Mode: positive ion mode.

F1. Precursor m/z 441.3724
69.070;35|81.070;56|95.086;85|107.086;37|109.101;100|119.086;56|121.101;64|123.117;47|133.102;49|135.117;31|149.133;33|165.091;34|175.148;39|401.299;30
C30H49O2+; most likely C30H48O2 as [M+H]+. No structure assigned. Class: Prenol lipids. Elutes at 7.0 min.
Structure candidates for C30H48O2 [M+H]+, most likely first: allobetulone, CC1(C)CCC23CCC4(C)C(CCC5C6(C)CCC(=O)C(C)(C)C6CCC54C)C2C1OC3: 0.08 | Canophyllal, CC1C(=O)CCC2C1(C)CCC1C2(C)CCC2(C)C3CC(C)(C)CCC3(C=O)CCC12C: 0.06 | none of these: 0.86
Peaks: 69.070 = C5H9+ | 81.070 = C6H9+ | 95.086 = C7H11+ | 107.086 = C8H11+ | 109.101 = C8H13+ | 119.086 = C9H11+ | 121.101 = C9H13+ | 123.117 = C9H15+ | 133.102 = C10H13+ | 135.117 = C10H15+ | 149.133 = C11H17+ | 165.091 = C10H13O2+ | 175.148 = C13H19+

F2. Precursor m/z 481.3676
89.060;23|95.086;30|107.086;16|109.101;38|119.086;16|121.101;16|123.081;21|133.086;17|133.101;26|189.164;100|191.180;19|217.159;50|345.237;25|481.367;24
The ion is best explained as C32H49O3+. Elutes at 7.2 min.
Peaks: 95.086 = C7H11+ | 107.086 = C8H11+ | 109.101 = C8H13+ | 119.086 = C9H11+ | 121.101 = C9H13+ | 123.081 = C8H11O+ | 133.101 = C10H13+ | 189.164 = C14H21+ | 191.180 = C14H23+ | 217.159 = C15H21O+ | 481.367 = precursor

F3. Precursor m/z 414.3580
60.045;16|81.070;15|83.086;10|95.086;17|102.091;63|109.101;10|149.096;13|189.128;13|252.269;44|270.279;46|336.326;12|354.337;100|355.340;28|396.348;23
Ion formula C24H48NO4+; adduct and structure open. Elutes at 6.8 min.
Peaks: 60.045 = C2H6NO+ | 81.070 = C6H9+ | 83.086 = C6H11+ | 95.086 = C7H11+ | 102.091 = C5H12NO+ | 109.101 = C8H13+ | 149.096 = C10H13O+ | 189.128 = C13H17O+ | 252.269 = C17H34N+ loss of C7H14O4 | 270.279 = C17H36NO+ loss of C7H12O3 | 336.326 = C22H42NO+ loss of C2H6O3 | 354.337 = C22H44NO2+ loss of C2H4O2 | 396.348 = C24H46NO3+ loss of H2O

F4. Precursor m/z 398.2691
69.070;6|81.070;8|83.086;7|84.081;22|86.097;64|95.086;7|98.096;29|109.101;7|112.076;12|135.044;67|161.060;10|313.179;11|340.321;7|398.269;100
C25H36NO3+; most likely C25H35NO3 as [M+H]+. No structure assigned. Class: Benzodioxoles. Elutes at 6.6 min.
Structure candidates for C25H35NO3 [M+H]+, most likely first: O=C(C=CCCCCCCCCC=Cc1ccc2c(c1)OCO2)N1CCCCC1: 0.48 | none of these: 0.52
Peaks: 69.070 = C5H9+ | 81.070 = C6H9+ | 83.086 = C6H11+ | 84.081 = C5H10N+ | 86.097 = C5H12N+ | 95.086 = C7H11+ | 98.096 = C6H12N+ | 109.101 = C8H13+ | 112.076 = C6H10NO+ | 135.044 = C8H7O2+ | 161.060 = C10H9O2+ | 313.179 = C20H25O3+ loss of C5H11N | 398.269 = precursor

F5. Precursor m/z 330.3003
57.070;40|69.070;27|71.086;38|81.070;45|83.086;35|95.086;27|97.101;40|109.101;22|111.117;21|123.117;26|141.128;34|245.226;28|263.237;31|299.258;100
Ion formula C19H40NO3+; adduct and structure open. Class: Fatty Acyls. Elutes at 6.9 min.
Peaks: 57.070 = C4H9+ | 69.070 = C5H9+ | 71.086 = C5H11+ | 81.070 = C6H9+ | 83.086 = C6H11+ | 95.086 = C7H11+ | 97.101 = C7H13+ | 109.101 = C8H13+ | 111.117 = C8H15+ | 123.117 = C9H15+ | 141.128 = C9H17O+ loss of C10H23NO2 | 245.226 = C18H29+ loss of CH11NO3 | 263.237 = C18H31O+ loss of CH9NO2 | 299.258 = C18H35O3+ loss of CH5N

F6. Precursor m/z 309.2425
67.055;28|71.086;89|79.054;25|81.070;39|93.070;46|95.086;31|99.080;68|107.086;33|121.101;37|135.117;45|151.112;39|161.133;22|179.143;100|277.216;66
Ion formula C19H33O3+; adduct and structure open. Class: Fatty Acyls. Elutes at 6.4 min.
Peaks: 67.055 = C5H7+ | 71.086 = C5H11+ | 79.054 = C6H7+ | 81.070 = C6H9+ | 93.070 = C7H9+ | 95.086 = C7H11+ | 99.080 = C6H11O+ | 107.086 = C8H11+ | 121.101 = C9H13+ loss of C10H20O3 | 135.117 = C10H15+ loss of C9H18O3 | 151.112 = C10H15O+ loss of C9H18O2 | 161.133 = C12H17+ loss of C7H16O3 | 179.143 = C12H19O+ loss of C7H14O2 | 277.216 = C18H29O2+ loss of CH4O

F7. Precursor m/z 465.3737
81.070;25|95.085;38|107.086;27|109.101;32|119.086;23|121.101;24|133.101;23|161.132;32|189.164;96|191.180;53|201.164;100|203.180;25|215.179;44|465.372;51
Ion formula C32H49O2+; adduct and structure open. Class: Prenol lipids. Elutes at 7.2 min.
Peaks: 81.070 = C6H9+ | 95.085 = C7H11+ | 107.086 = C8H11+ | 109.101 = C8H13+ | 119.086 = C9H11+ | 121.101 = C9H13+ | 133.101 = C10H13+ | 161.132 = C12H17+ | 189.164 = C14H21+ | 191.180 = C14H23+ | 201.164 = C15H21+ | 203.180 = C15H23+ | 215.179 = C16H23+ | 465.372 = precursor

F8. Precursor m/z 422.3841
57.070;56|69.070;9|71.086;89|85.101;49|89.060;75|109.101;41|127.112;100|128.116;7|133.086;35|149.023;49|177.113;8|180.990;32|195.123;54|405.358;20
C23H52NO5+; most likely C23H48O5 as [M+NH4]+. No structure assigned. Elutes at 6.5 min.
Structure candidates for C23H48O5 [M+NH4]+, most likely first: 2-[2-[2-(2-pentadecoxyethoxy)ethoxy]ethoxy]ethanol, CCCCCCCCCCCCCCCOCCOCCOCCOCCO: 0.30 | none of these: 0.70
Peaks: 57.070 = C4H9+ | 69.070 = C5H9+ | 71.086 = C5H11+ | 85.101 = C6H13+ | 109.101 = C8H13+ | 127.112 = C8H15O+ | 195.123 = C8H19O5+ | 405.358 = C23H49O5+ loss of NH3

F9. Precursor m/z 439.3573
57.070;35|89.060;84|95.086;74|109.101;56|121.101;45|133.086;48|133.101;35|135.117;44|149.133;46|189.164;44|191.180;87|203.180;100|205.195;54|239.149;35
Ion formula C30H47O2+; adduct and structure open. Class: Prenol lipids. Elutes at 6.6 min.
Peaks: 57.070 = C4H9+ | 95.086 = C7H11+ | 109.101 = C8H13+ | 121.101 = C9H13+ | 133.101 = C10H13+ | 135.117 = C10H15+ | 149.133 = C11H17+ | 189.164 = C14H21+ | 191.180 = C14H23+ | 203.180 = C15H23+ | 205.195 = C15H25+

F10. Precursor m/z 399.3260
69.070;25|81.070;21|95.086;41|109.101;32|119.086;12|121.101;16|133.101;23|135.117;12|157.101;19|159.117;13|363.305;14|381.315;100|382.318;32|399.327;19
Ion formula C27H43O2+; adduct and structure open. Class: Steroids and steroid derivatives. Elutes at 6.7 min.
Peaks: 69.070 = C5H9+ | 81.070 = C6H9+ | 95.086 = C7H11+ | 109.101 = C8H13+ | 119.086 = C9H11+ | 121.101 = C9H13+ | 133.101 = C10H13+ | 135.117 = C10H15+ | 157.101 = C12H13+ | 159.117 = C12H15+ | 363.305 = C27H39+ loss of 2 H2O | 381.315 = C27H41O+ loss of H2O | 399.327 = precursor

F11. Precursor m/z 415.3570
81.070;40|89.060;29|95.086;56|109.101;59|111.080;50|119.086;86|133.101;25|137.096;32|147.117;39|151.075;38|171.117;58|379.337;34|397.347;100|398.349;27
Ion formula C28H47O2+; adduct and structure open. Class: Steroids and steroid derivatives. Elutes at 7.4 min.
Peaks: 81.070 = C6H9+ | 95.086 = C7H11+ | 109.101 = C8H13+ | 111.080 = C7H11O+ | 119.086 = C9H11+ | 133.101 = C10H13+ | 137.096 = C9H13O+ | 147.117 = C11H15+ | 151.075 = C9H11O2+ | 171.117 = C13H15+ | 379.337 = C28H43+ loss of 2 H2O | 397.347 = C28H45O+ loss of H2O

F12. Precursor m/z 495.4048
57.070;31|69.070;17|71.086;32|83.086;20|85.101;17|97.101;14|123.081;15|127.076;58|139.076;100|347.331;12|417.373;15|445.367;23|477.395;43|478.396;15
Ion formula C30H55O5+; adduct and structure open. Elutes at 7.5 min.
Peaks: 57.070 = C4H9+ | 69.070 = C5H9+ | 71.086 = C5H11+ | 83.086 = C6H11+ | 85.101 = C6H13+ | 97.101 = C7H13+ | 123.081 = C8H11O+ | 127.076 = C7H11O2+ | 139.076 = C8H11O2+ | 347.331 = C24H43O+ loss of C6H12O4 | 417.373 = C28H49O2+ loss of C2H6O3 | 477.395 = C30H53O4+ loss of H2O

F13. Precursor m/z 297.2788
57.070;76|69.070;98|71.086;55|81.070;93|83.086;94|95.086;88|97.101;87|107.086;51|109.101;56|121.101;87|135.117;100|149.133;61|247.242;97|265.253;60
Ion formula C19H37O2+; adduct and structure open. Class: Fatty Acyls. Elutes at 6.8 min.
Peaks: 57.070 = C4H9+ | 69.070 = C5H9+ | 71.086 = C5H11+ | 81.070 = C6H9+ | 83.086 = C6H11+ | 95.086 = C7H11+ | 97.101 = C7H13+ | 107.086 = C8H11+ loss of C11H26O2 | 109.101 = C8H13+ loss of C11H24O2 | 121.101 = C9H13+ loss of C10H24O2 | 135.117 = C10H15+ loss of C9H22O2 | 149.133 = C11H17+ loss of C8H20O2 | 247.242 = C18H31+ loss of CH6O2 | 265.253 = C18H33O+ loss of CH4O

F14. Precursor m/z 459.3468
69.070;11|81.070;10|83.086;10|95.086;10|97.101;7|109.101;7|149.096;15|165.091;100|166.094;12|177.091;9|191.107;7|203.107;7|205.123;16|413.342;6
Ion formula C29H47O4+; adduct and structure open. Class: Prenol lipids. Elutes at 6.7 min.
Peaks: 69.070 = C5H9+ | 81.070 = C6H9+ | 83.086 = C6H11+ | 95.086 = C7H11+ | 97.101 = C7H13+ | 109.101 = C8H13+ | 149.096 = C10H13O+ | 165.091 = C10H13O2+ | 177.091 = C11H13O2+ | 191.107 = C12H15O2+ | 203.107 = C13H15O2+ | 205.123 = C13H17O2+ | 413.342 = C28H45O2+ loss of CH2O2

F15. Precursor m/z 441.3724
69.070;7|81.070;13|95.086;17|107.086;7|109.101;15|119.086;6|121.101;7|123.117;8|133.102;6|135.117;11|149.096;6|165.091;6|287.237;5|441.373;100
C30H48O2, [M+H]+: 11-oxo-alpha-amyrin or an isomer (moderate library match). CC1CCC2(C)CCC3(C)C(=CC(=O)C4C5(C)CCC(O)C(C)(C)C5CCC43C)C2C1C. Belongs to Lipids and lipid-like molecules / Prenol lipids. Elutes at 7.4 min.
Peaks: 69.070 = C5H9+ | 81.070 = C6H9+ | 95.086 = C7H11+ | 107.086 = C8H11+ | 109.101 = C8H13+ | 119.086 = C9H11+ | 121.101 = C9H13+ | 123.117 = C9H15+ | 133.102 = C10H13+ | 135.117 = C10H15+ | 149.096 = C10H13O+ | 287.237 = C20H31O+ loss of C10H18O | 441.373 = precursor

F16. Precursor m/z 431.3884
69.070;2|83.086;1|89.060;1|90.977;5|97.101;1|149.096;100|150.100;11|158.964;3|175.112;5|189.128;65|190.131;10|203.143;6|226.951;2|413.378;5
Ion formula C29H51O2+; adduct and structure open. Class: Prenol lipids. Elutes at 6.6 min.
Peaks: 149.096 = C10H13O+ | 175.112 = C12H15O+ | 189.128 = C13H17O+ | 203.143 = C14H19O+ | 413.378 = C29H49O+ loss of H2O

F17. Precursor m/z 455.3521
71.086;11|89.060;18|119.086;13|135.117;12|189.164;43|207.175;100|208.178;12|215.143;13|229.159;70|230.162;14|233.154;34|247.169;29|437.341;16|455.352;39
Ion formula C30H47O3+; adduct and structure open. Class: Prenol lipids. Elutes at 6.3 min.
Peaks: 71.086 = C5H11+ | 119.086 = C9H11+ | 135.117 = C10H15+ | 189.164 = C14H21+ | 207.175 = C14H23O+ | 215.143 = C15H19O+ | 229.159 = C16H21O+ | 233.154 = C15H21O2+ | 247.169 = C16H23O2+ | 437.341 = C30H45O2+ loss of H2O | 455.352 = precursor

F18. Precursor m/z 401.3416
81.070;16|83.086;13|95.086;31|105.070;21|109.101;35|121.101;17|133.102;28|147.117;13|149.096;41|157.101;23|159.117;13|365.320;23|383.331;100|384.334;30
Ion formula C27H45O2+; adduct and structure open. Class: Steroids and steroid derivatives. Elutes at 7.1 min.
Peaks: 81.070 = C6H9+ | 83.086 = C6H11+ | 95.086 = C7H11+ | 105.070 = C8H9+ | 109.101 = C8H13+ | 121.101 = C9H13+ | 133.102 = C10H13+ | 147.117 = C11H15+ | 149.096 = C10H13O+ | 157.101 = C12H13+ | 159.117 = C12H15+ | 365.320 = C27H41+ loss of 2 H2O | 383.331 = C27H43O+ loss of H2O

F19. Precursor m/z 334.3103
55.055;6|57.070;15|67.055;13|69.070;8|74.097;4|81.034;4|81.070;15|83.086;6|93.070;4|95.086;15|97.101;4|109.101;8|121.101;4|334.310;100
Ion formula C22H40NO+; adduct and structure open. Class: Fatty Acyls. Elutes at 7.1 min.
Peaks: 55.055 = C4H7+ | 57.070 = C4H9+ | 67.055 = C5H7+ | 69.070 = C5H9+ | 74.097 = C4H12N+ | 81.034 = C5H5O+ | 81.070 = C6H9+ | 83.086 = C6H11+ | 93.070 = C7H9+ | 95.086 = C7H11+ | 97.101 = C7H13+ | 109.101 = C8H13+ | 121.101 = C9H13+ | 334.310 = precursor

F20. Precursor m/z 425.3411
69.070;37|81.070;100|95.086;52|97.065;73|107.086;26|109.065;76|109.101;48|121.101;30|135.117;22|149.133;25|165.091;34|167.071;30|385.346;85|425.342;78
C29H45O2+; most likely C29H44O2 as [M+H]+. No structure assigned. Class: Steroids and steroid derivatives. Elutes at 7.3 min.
Peaks: 69.070 = C5H9+ | 81.070 = C6H9+ | 95.086 = C7H11+ | 97.065 = C6H9O+ | 107.086 = C8H11+ | 109.065 = C7H9O+ | 109.101 = C8H13+ | 121.101 = C9H13+ | 135.117 = C10H15+ | 149.133 = C11H17+ | 165.091 = C10H13O2+ | 425.342 = precursor

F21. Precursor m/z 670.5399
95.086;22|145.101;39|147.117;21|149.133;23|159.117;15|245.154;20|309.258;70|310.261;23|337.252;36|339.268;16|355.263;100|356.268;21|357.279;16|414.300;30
Ion formula C42H72NO5+; adduct and structure open. Class: Steroids and steroid derivatives. Elutes at 7.4 min.
Peaks: 95.086 = C7H11+ | 145.101 = C11H13+ | 147.117 = C11H15+ | 149.133 = C11H17+ | 159.117 = C12H15+ | 245.154 = C16H21O2+ | 309.258 = C23H33+ | 337.252 = C24H33O+ | 339.268 = C24H35O+ | 355.263 = C24H35O2+ | 357.279 = C24H37O2+ | 414.300 = C26H40NO3+

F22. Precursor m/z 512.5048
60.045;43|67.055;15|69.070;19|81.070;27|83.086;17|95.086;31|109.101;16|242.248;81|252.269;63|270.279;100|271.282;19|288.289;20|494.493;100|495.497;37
C32H66NO3+; most likely C32H65NO3 as [M+H]+. No structure assigned. Class: Sphingolipids. Elutes at 7.5 min.
Peaks: 60.045 = C2H6NO+ | 67.055 = C5H7+ | 69.070 = C5H9+ | 81.070 = C6H9+ | 83.086 = C6H11+ | 95.086 = C7H11+ | 109.101 = C8H13+ | 242.248 = C15H32NO+ | 252.269 = C17H34N+ | 270.279 = C17H36NO+ | 288.289 = C17H38NO2+ | 494.493 = C32H64NO2+ loss of H2O

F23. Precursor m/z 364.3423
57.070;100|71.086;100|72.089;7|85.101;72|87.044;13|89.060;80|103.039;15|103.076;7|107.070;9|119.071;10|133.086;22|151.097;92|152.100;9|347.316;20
C20H46NO4+; most likely C20H42O4 as [M+NH4]+. No structure assigned. Class: Organooxygen compounds. Elutes at 6.3 min.
Structure candidates for C20H42O4 [M+NH4]+, most likely first: 2-[2-(2-tetradecoxyethoxy)ethoxy]ethanol, CCCCCCCCCCCCCCOCCOCCOCCO: 0.44 | none of these: 0.56
Peaks: 57.070 = C4H9+ | 71.086 = C5H11+ | 85.101 = C6H13+ | 87.044 = C4H7O2+ | 103.039 = C4H7O3+ | 103.076 = C5H11O2+ | 107.070 = C4H11O3+ | 119.071 = C5H11O3+ | 151.097 = C6H15O4+ | 347.316 = C20H43O4+ loss of NH3

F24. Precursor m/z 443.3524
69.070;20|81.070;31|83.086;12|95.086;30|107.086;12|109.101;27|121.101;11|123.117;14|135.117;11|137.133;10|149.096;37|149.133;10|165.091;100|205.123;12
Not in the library, but it fragments like 11-oxo-alpha-amyrin (CC1CCC2(C)CCC3(C)C(=CC(=O)C4C5(C)CCC(O)C(C)(C)C5CCC43C)C2C1C) offset by +1.9793 = +O -CH2. 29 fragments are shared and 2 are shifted. Formula C29H46O3, [M+H]+. The scaffold is a hypothesis. Elutes at 6.7 min.
Peaks: 69.070 = C5H9+ | 81.070 = C6H9+ | 83.086 = C6H11+ | 95.086 = C7H11+ | 107.086 = C8H11+ | 109.101 = C8H13+ | 121.101 = C9H13+ | 123.117 = C9H15+ | 135.117 = C10H15+ | 137.133 = C10H17+ | 149.096 = C10H13O+ | 149.133 = C11H17+ | 165.091 = C10H13O2+

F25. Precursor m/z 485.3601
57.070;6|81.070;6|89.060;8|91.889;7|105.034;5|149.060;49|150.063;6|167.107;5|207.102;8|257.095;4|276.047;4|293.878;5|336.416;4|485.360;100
C29H50NaO4+; most likely C29H50O4 as [M+Na]+. No structure assigned. Class: Prenol lipids. Another ion of the same compound would help confirm this. Elutes at 7.1 min.
Peaks: 57.070 = C4H9+ | 81.070 = C6H9+ | 105.034 = C7H5O+ | 149.060 = C9H9O2+ | 167.107 = C10H15O2+ | 207.102 = C12H15O3+ | 485.360 = precursor

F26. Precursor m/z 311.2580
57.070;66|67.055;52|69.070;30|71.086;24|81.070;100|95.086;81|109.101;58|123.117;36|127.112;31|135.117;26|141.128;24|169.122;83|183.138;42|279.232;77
Ion formula C19H35O3+; adduct and structure open. Class: Fatty Acyls. Elutes at 6.6 min.
Peaks: 57.070 = C4H9+ | 67.055 = C5H7+ | 69.070 = C5H9+ | 71.086 = C5H11+ | 81.070 = C6H9+ | 95.086 = C7H11+ | 109.101 = C8H13+ | 123.117 = C9H15+ loss of C10H20O3 | 127.112 = C8H15O+ loss of C11H20O2 | 135.117 = C10H15+ loss of C9H20O3 | 141.128 = C9H17O+ loss of C10H18O2 | 169.122 = C10H17O2+ loss of C9H18O | 183.138 = C11H19O2+ loss of C8H16O | 279.232 = C18H31O2+ loss of CH4O

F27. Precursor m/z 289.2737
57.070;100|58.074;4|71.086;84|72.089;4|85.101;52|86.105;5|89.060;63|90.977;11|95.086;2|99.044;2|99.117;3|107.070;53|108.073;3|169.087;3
C17H37O3+; most likely C17H36O3 as [M+H]+. No structure assigned. Class: Organooxygen compounds. Elutes at 6.3 min.
Structure candidates for C17H36O3 [M+H]+, most likely first: 2-(2-tridecoxyethoxy)ethanol, CCCCCCCCCCCCCOCCOCCO: 0.27 | none of these: 0.73
Peaks: 57.070 = C4H9+ | 71.086 = C5H11+ | 85.101 = C6H13+ | 107.070 = C4H11O3+ loss of C13H26

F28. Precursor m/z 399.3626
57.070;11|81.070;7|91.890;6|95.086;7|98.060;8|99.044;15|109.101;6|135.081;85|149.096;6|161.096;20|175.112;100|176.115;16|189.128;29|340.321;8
Ion formula C28H47O+; adduct and structure open. Elutes at 6.4 min.
Structure candidates, most likely first: CC(=CCCC1(C)CCc2ccc(C)c(C)c2O1)CCCC(C)CCCC(C)C as [M+H]+: 0.15 | Beta-tocopherol, Cc1cc(O)c(C)c2c1OC(C)(CCCC(C)CCCC(C)CCCC(C)C)CC2 as [M+H-H2O]+: 0.04 | none of these: 0.81
Peaks: 57.070 = C4H9+ | 81.070 = C6H9+ | 95.086 = C7H11+ | 109.101 = C8H13+ | 135.081 = C9H11O+ | 149.096 = C10H13O+ | 161.096 = C11H13O+ | 175.112 = C12H15O+ | 189.128 = C13H17O+

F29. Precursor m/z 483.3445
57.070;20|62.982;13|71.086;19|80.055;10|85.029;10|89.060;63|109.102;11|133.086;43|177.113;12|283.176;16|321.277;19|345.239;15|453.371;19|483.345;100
C29H48NaO4+; most likely C29H48O4 as [M+Na]+. No structure assigned. Class: Prenol lipids. Another ion of the same compound would help confirm this. Elutes at 6.7 min.
Peaks: 57.070 = C4H9+ | 71.086 = C5H11+ | 85.029 = C4H5O2+ | 109.102 = C8H13+ | 321.277 = C19H38NaO2+ loss of C10H10O2 | 483.345 = precursor

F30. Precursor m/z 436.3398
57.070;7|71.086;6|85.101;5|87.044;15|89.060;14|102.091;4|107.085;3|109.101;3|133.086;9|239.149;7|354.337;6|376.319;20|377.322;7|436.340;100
C24H47NNaO4+; most likely C24H47NO4 as [M+Na]+. No structure assigned. Another ion of the same compound would help confirm this. Elutes at 6.8 min.
Peaks: 57.070 = C4H9+ | 71.086 = C5H11+ | 85.101 = C6H13+ | 87.044 = C4H7O2+ | 102.091 = C5H12NO+ | 107.085 = C8H11+ | 109.101 = C8H13+ | 354.337 = C22H44NO2+ loss of C2H3NaO2 | 376.319 = C22H43NNaO2+ loss of C2H4O2 | 436.340 = precursor

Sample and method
Species: Homo sapiens
Instrument: Q Exactive
Study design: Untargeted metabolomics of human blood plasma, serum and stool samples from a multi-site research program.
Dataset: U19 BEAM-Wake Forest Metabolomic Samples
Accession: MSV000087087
